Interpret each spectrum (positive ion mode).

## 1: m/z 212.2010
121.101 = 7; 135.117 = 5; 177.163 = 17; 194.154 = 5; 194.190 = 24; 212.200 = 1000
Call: C13H26NO+; most likely C13H25NO as [M+H]+. No structure assigned. RT 191 s.
Peak formulas, by exact mass: 135.117 = C10H15+ (loss of C3H11NO); 177.163 = C13H21+ (loss of H2O + NH3); 194.190 = C13H24N+ (loss of H2O); 212.200 = precursor

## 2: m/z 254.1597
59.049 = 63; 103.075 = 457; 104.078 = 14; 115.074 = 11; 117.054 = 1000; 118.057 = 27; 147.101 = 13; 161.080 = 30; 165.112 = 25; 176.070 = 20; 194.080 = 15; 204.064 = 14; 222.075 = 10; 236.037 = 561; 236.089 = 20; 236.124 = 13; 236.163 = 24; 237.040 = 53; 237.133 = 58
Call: C10H24NO6+; most likely C10H20O6 as [M+NH4]+. No structure assigned. RT 211 s.
Structure candidates for C10H20O6 [M+NH4]+, most likely first: 2-[2-(2-methoxyethoxy)ethoxy]ethyl 2-methoxyacetate, COCCOCCOCCOC(=O)COC: 15%; methyl 2-[2-[2-(2-methoxyethoxy)ethoxy]ethoxy]acetate, COCCOCCOCCOCC(=O)OC: 13%; COCCOCCOCCOC(=O)C(C)O (in silico): 12%; not listed: 60%
Peak formulas, by exact mass: 59.049 = C3H7O+; 103.075 = C5H11O2+; 117.054 = C5H9O3+; 237.133 = C10H21O6+ (loss of NH3)

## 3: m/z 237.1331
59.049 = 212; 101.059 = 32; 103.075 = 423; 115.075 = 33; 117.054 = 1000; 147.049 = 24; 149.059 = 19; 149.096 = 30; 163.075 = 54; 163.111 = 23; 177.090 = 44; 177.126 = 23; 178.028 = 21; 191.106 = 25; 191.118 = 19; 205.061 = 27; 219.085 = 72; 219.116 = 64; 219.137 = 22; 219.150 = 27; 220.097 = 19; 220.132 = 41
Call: C10H21O6+; most likely C10H20O6 as [M+H]+. No structure assigned. Class: Carboxylic acids and derivatives. RT 211 s.
Structure candidates for C10H20O6 [M+H]+, most likely first: methyl 2-[2-[2-(2-methoxyethoxy)ethoxy]ethoxy]acetate, COCCOCCOCCOCC(=O)OC: 39%; 2-[2-(2-methoxyethoxy)ethoxy]ethyl 2-methoxyacetate, COCCOCCOCCOC(=O)COC: 24%; not listed: 37%
Peak formulas, by exact mass: 59.049 = C3H7O+; 103.075 = C5H11O2+; 117.054 = C5H9O3+

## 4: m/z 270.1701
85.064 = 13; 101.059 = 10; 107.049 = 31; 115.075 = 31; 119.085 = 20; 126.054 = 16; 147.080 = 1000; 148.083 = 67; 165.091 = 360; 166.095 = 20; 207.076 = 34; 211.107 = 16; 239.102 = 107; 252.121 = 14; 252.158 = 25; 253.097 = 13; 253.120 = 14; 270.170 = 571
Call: C14H24NO4+; most likely C14H20O4 as [M+NH4]+. No structure assigned. RT 162 s.
Peak formulas, by exact mass: 147.080 = C10H11O+; 165.091 = C10H13O2+; 270.170 = precursor

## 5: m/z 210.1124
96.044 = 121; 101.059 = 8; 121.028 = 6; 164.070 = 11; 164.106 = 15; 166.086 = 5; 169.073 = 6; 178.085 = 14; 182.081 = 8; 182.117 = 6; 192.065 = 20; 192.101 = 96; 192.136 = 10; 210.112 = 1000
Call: The ion is C11H16NO3+. RT 148 s.
Peak formulas, by exact mass: 96.044 = C5H6NO+; 101.059 = C5H9O2+; 121.028 = C7H5O2+ (loss of C4H11NO); 164.070 = C9H10NO2+ (loss of C2H6O); 164.106 = C10H14NO+ (loss of CH2O2); 166.086 = C9H12NO2+ (loss of C2H4O); 178.085 = C10H12NO2+ (loss of CH4O); 182.081 = C9H12NO3+ (loss of C2H4); 182.117 = C10H16NO2+ (loss of CO); 192.101 = C11H14NO2+ (loss of H2O); 210.112 = precursor

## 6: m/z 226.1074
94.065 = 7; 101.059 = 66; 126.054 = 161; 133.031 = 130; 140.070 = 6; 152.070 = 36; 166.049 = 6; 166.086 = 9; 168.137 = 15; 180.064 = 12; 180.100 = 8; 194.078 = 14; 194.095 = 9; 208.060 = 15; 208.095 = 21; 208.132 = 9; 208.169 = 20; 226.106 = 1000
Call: The ion is C11H16NO4+. RT 124 s.
Structure candidates for C11H15NO4 [M+H]+, most likely first: 5-(3-hydroxy-2-methyl-4-oxo-1-pyridinyl)pentanoic acid, Cc1c(O)c(=O)ccn1CCCCC(=O)O: 11%; ethyl 3-(3-hydroxy-2-methyl-4-oxo-1-pyridinyl)propanoate, CCOC(=O)CCn1ccc(=O)c(O)c1C: 7%; Cc1c(O)c(=O)ccn1C1CCC(CO)O1: 4%; not listed: 78%
Peak formulas, by exact mass: 94.065 = C6H8N+; 101.059 = C5H9O2+; 126.054 = C6H8NO2+; 152.070 = C8H10NO2+ (loss of C3H6O2); 166.086 = C9H12NO2+ (loss of C2H4O2); 180.064 = C9H10NO3+ (loss of C2H6O); 180.100 = C10H14NO2+ (loss of CH2O2); 208.095 = C11H14NO3+ (loss of H2O); 226.106 = precursor

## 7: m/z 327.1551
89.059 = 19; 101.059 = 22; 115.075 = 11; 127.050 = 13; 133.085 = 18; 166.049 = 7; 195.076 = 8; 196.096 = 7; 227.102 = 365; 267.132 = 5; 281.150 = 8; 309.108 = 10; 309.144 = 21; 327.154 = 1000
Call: The ion is C15H23N2O6+. RT 114 s.
Peak formulas, by exact mass: 89.059 = C4H9O2+; 101.059 = C5H9O2+; 133.085 = C6H13O3+; 227.102 = C10H15N2O4+; 309.144 = C15H21N2O5+ (loss of H2O); 327.154 = precursor

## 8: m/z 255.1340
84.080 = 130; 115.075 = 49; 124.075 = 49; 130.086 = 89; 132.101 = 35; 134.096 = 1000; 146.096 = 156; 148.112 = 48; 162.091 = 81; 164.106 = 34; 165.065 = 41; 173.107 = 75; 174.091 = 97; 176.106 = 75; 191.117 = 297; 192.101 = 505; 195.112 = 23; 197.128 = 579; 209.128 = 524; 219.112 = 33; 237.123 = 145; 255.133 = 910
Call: C12H19N2O4+; most likely C12H18N2O4 as [M+H]+. No structure assigned. RT 130 s.
Structure candidates for C12H18N2O4 [M+H]+, most likely first: pyrraline, NC(CCCCn1c(C=O)ccc1CO)C(=O)O: 9%; NC(CCCCn1cccc1C(=O)CO)C(=O)O (in silico): 5%; not listed: 86%
Peak formulas, by exact mass: 84.080 = C5H10N+; 115.075 = C6H11O2+; 124.075 = C7H10NO+; 130.086 = C6H12NO2+; 134.096 = C9H12N+; 146.096 = C10H12N+; 148.112 = C10H14N+; 162.091 = C10H12NO+ (loss of C2H7NO3); 165.065 = C8H9N2O2+ (loss of C4H10O2); 173.107 = C11H13N2+ (loss of CH6O4); 174.091 = C11H12NO+ (loss of CH7NO3); 176.106 = C11H14NO+ (loss of CH5NO3); 191.117 = C11H15N2O+ (loss of CH2O2 + H2O); 192.101 = C11H14NO2+ (loss of CH5NO2); 197.128 = C10H17N2O2+ (loss of C2H2O2); 209.128 = C11H17N2O2+ (loss of CH2O2); 237.123 = C12H17N2O3+ (loss of H2O); 255.133 = precursor

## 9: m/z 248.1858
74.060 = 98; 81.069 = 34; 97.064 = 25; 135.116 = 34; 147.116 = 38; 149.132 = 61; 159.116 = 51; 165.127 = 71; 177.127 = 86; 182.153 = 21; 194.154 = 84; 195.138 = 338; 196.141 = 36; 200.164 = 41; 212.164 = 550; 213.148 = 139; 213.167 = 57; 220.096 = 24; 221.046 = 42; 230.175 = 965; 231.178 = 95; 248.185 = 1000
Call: C12H26NO4+; most likely C12H25NO4 as [M+H]+. No structure assigned. RT 174 s.
Peak formulas, by exact mass: 74.060 = C3H8NO+; 149.132 = C11H17+ (loss of CH9NO4); 159.116 = C12H15+ (loss of H11NO4); 165.127 = C11H17O+ (loss of CH9NO3); 177.127 = C12H17O+ (loss of H9NO3); 194.154 = C12H20NO+ (loss of 3 H2O); 195.138 = C12H19O2+ (loss of 2 H2O + NH3); 200.164 = C11H22NO2+ (loss of CH4O2); 212.164 = C12H22NO2+ (loss of 2 H2O); 213.148 = C12H21O3+ (loss of H2O + NH3); 230.175 = C12H24NO3+ (loss of H2O); 248.185 = precursor

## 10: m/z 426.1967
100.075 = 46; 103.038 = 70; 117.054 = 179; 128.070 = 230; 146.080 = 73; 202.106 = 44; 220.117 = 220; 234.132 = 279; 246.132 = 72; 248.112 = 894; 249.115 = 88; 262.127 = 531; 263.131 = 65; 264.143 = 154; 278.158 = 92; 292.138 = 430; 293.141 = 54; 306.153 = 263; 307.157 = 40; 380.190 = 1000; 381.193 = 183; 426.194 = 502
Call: The ion is C17H32NO11+. RT 151 s.
Peak formulas, by exact mass: 100.075 = C5H10NO+; 103.038 = C4H7O3+; 117.054 = C5H9O3+; 128.070 = C6H10NO2+; 146.080 = C6H12NO3+; 202.106 = C9H16NO4+; 220.117 = C9H18NO5+; 234.132 = C10H20NO5+; 246.132 = C11H20NO5+; 248.112 = C10H18NO6+; 262.127 = C11H20NO6+; 264.143 = C11H22NO6+; 278.158 = C12H24NO6+; 292.138 = C12H22NO7+; 306.153 = C13H24NO7+; 380.190 = C16H30NO9+ (loss of CH2O2); 426.194 = precursor

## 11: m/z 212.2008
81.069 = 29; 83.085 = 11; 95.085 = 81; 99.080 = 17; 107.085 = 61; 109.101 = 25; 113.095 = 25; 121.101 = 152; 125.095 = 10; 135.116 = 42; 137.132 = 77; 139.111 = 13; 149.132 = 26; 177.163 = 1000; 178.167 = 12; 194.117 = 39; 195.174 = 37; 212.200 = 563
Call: The ion is C13H26NO+. Possibly formed in the source. RT 246 s.
Peak formulas, by exact mass: 95.085 = C7H11+; 107.085 = C8H11+; 135.116 = C10H15+ (loss of C3H11NO); 137.132 = C10H17+ (loss of C3H9NO); 177.163 = C13H21+ (loss of H2O + NH3); 212.200 = precursor

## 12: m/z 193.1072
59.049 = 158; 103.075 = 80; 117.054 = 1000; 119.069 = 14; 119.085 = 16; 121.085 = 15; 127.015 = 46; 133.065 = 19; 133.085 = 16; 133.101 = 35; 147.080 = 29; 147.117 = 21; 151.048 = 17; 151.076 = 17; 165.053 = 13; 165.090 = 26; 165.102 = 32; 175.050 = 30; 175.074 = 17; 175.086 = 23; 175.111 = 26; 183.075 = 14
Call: C8H17O5+; most likely C8H16O5 as [M+H]+. No structure assigned. RT 182 s.
Structure candidates for C8H16O5 [M+H]+, most likely first: 2-(2-methoxyethoxy)ethyl 2-methoxyacetate, COCCOCCOC(=O)COC: 8%; 2-(2-methoxyethoxy)ethyl 2-hydroxypropanoate, COCCOCCOC(=O)C(C)O: 4%; not listed: 88%
Peak formulas, by exact mass: 59.049 = C3H7O+; 103.075 = C5H11O2+ (loss of C3H6O3); 117.054 = C5H9O3+ (loss of C3H8O2)

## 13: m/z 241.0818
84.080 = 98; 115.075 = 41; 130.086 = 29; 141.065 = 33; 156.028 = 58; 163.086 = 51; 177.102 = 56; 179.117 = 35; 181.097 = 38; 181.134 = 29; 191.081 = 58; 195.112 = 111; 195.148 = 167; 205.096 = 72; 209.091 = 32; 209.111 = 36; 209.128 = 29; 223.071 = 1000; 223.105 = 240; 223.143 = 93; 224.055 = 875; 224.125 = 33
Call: Best formula C10H12N2O5 as [M+H]+; not identified further. RT 149 s.
Peak formulas, by exact mass: 84.080 = C5H10N+; 115.075 = C6H11O2+; 156.028 = C6H6NO4+ (loss of C4H7NO); 163.086 = C9H11N2O+ (loss of CH2O4); 223.071 = C10H11N2O4+ (loss of H2O); 224.055 = C10H10NO5+ (loss of NH3)

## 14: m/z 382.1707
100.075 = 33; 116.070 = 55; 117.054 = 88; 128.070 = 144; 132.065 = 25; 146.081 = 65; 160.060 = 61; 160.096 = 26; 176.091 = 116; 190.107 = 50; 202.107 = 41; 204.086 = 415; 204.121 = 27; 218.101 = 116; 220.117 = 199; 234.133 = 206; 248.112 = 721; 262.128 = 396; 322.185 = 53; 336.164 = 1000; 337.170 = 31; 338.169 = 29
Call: The ion is C15H28NO10+. RT 125 s.
Peak formulas, by exact mass: 116.070 = C5H10NO2+; 117.054 = C5H9O3+; 128.070 = C6H10NO2+; 146.081 = C6H12NO3+; 160.060 = C6H10NO4+; 176.091 = C7H14NO4+; 190.107 = C8H16NO4+; 202.107 = C9H16NO4+; 204.086 = C8H14NO5+; 218.101 = C9H16NO5+; 220.117 = C9H18NO5+; 234.133 = C10H20NO5+; 248.112 = C10H18NO6+; 262.128 = C11H20NO6+; 336.164 = C14H26NO8+ (loss of CH2O2)

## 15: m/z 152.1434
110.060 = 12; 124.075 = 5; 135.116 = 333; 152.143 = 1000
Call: The ion is C10H18N+. RT 189 s.
Peak formulas, by exact mass: 135.116 = C10H15+ (loss of NH3); 152.143 = precursor

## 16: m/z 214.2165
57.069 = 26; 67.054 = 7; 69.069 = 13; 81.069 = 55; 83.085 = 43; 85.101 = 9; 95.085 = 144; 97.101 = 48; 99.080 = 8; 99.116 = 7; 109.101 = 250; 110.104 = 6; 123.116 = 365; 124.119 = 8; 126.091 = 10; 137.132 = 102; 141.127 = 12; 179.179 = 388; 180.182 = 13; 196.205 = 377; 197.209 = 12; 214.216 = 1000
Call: C13H28NO+; most likely C13H27NO as [M+H]+. No structure assigned. RT 232 s.
Peak formulas, by exact mass: 57.069 = C4H9+; 81.069 = C6H9+; 83.085 = C6H11+; 95.085 = C7H11+; 97.101 = C7H13+; 109.101 = C8H13+; 137.132 = C10H17+ (loss of C3H11NO); 179.179 = C13H23+ (loss of H2O + NH3); 196.205 = C13H26N+ (loss of H2O); 214.216 = precursor

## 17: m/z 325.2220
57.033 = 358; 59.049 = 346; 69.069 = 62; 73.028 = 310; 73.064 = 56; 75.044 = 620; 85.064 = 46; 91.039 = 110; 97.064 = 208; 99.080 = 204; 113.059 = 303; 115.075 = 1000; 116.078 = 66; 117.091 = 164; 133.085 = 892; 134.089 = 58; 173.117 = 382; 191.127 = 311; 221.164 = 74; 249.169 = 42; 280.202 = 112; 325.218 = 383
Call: C15H33O7+; most likely C15H32O7 as [M+H]+. No structure assigned. RT 236 s.
Structure candidates for C15H32O7 [M+H]+, most likely first: CC(O)COCC(COCC(C)OCC(C)O)OCC(C)O: 12%; CC(O)COC(C)COCC(O)COC(C)COC(C)CO: 5%; not listed: 83%
Peak formulas, by exact mass: 57.033 = C3H5O+; 59.049 = C3H7O+; 69.069 = C5H9+; 73.028 = C3H5O2+; 73.064 = C4H9O+; 75.044 = C3H7O2+; 85.064 = C5H9O+; 91.039 = C3H7O3+; 97.064 = C6H9O+; 99.080 = C6H11O+; 113.059 = C6H9O2+; 115.075 = C6H11O2+; 117.091 = C6H13O2+; 133.085 = C6H13O3+; 173.117 = C9H17O3+; 191.127 = C9H19O4+; 249.169 = C12H25O5+ (loss of C3H8O2); 325.218 = precursor

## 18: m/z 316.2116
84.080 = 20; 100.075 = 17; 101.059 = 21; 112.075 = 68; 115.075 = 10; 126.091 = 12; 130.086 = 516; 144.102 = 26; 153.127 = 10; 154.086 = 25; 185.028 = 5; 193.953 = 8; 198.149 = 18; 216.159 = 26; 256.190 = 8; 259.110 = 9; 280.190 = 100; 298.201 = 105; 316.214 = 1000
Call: Unassigned. RT 225 s.

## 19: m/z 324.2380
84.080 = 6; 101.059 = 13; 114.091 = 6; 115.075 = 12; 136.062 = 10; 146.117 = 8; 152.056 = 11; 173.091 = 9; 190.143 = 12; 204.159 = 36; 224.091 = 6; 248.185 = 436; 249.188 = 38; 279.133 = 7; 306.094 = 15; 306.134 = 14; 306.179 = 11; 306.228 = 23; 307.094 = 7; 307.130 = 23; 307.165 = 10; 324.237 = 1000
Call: C15H34NO6+; most likely C15H33NO6 as [M+H]+. No structure assigned. RT 126 s.
Structure candidates for C15H33NO6 [M+H]+, most likely first: CC(O)COCCN(CCOCC(C)O)CCOCC(C)O: 28%; Tris(2-(2-methoxyethoxy)ethyl)amine, COCCOCCN(CCOCCOC)CCOCCOC: 19%; OCCCOCCN(CCOCCCO)CCOCCCO: 11%; CC(CO)OCCN(CCOC(C)CO)CCOC(C)CO: 9%; not listed: 33%
Peak formulas, by exact mass: 204.159 = C10H22NO3+; 248.185 = C12H26NO4+ (loss of C3H8O2); 324.237 = precursor

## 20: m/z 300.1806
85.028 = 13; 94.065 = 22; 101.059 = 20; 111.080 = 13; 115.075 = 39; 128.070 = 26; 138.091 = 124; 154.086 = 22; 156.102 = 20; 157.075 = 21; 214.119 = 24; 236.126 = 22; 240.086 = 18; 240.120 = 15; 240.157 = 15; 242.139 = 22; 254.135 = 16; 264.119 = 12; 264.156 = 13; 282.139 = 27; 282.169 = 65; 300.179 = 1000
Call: The ion is C15H26NO5+. RT 140 s.
Peak formulas, by exact mass: 85.028 = C4H5O2+; 94.065 = C6H8N+; 101.059 = C5H9O2+; 111.080 = C7H11O+; 115.075 = C6H11O2+; 128.070 = C6H10NO2+; 138.091 = C8H12NO+; 154.086 = C8H12NO2+; 156.102 = C8H14NO2+; 236.126 = C13H18NO3+ (loss of C2H8O2); 282.169 = C15H24NO4+ (loss of H2O); 300.179 = precursor

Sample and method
Source given for the study: environmental samples
Instrument: LTQ Orbitrap Elite
Material: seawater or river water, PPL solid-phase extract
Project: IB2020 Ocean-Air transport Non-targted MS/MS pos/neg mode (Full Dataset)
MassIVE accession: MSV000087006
